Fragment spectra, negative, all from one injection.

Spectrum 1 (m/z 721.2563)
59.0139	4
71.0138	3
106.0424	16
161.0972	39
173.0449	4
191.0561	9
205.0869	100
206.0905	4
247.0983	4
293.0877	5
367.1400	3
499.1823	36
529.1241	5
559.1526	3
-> Ion C31H45O19-, likely [M+CH3COO]- of C29H42O17; structure open. Energy setting: 27.5.
Peak formulas, by exact mass: 499.1823: C23H31O12-; 293.0877: C11H17O9-; 205.0869: C12H13O3-; 191.0561: C7H11O6-; 173.0449: C7H9O5-; 161.0972: C11H13O-; 106.0424: C7H6O-•; 59.0139: C2H3O2-

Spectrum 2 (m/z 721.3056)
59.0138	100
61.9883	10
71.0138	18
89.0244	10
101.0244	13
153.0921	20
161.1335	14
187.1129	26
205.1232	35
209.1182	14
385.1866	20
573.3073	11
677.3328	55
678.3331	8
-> Composition C36H49O15-; not identified further. Energy setting: 27.5.
Peak formulas, by exact mass: 573.3073: C32H45O9-; 385.1866: C19H29O8-; 209.1182: C12H17O3-; 205.1232: C13H17O2-; 187.1129: C13H15O-; 161.1335: C12H17-; 153.0921: C9H13O2-; 101.0244: C4H5O3-; 89.0244: C3H5O3-; 71.0138: C3H3O2-; 59.0138: C2H3O2-

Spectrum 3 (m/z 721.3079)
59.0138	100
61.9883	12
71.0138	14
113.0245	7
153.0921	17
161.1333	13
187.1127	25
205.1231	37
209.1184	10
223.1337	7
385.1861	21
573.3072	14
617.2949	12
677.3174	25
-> Composition C36H49O15-; not identified further. Energy setting: 27.5.
Peak formulas, by exact mass: 677.3174: C35H49O13- (loss of CO2); 617.2949: C33H45O11-; 573.3072: C32H45O9-; 385.1861: C19H29O8-; 223.1337: C13H19O3-; 209.1184: C12H17O3-; 205.1231: C13H17O2-; 187.1127: C13H15O-; 161.1333: C12H17-; 153.0921: C9H13O2-; 113.0245: C5H5O3-; 71.0138: C3H3O2-; 59.0138: C2H3O2-

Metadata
Study organism: Stemona japonica
Instrument: Q Exactive
Project: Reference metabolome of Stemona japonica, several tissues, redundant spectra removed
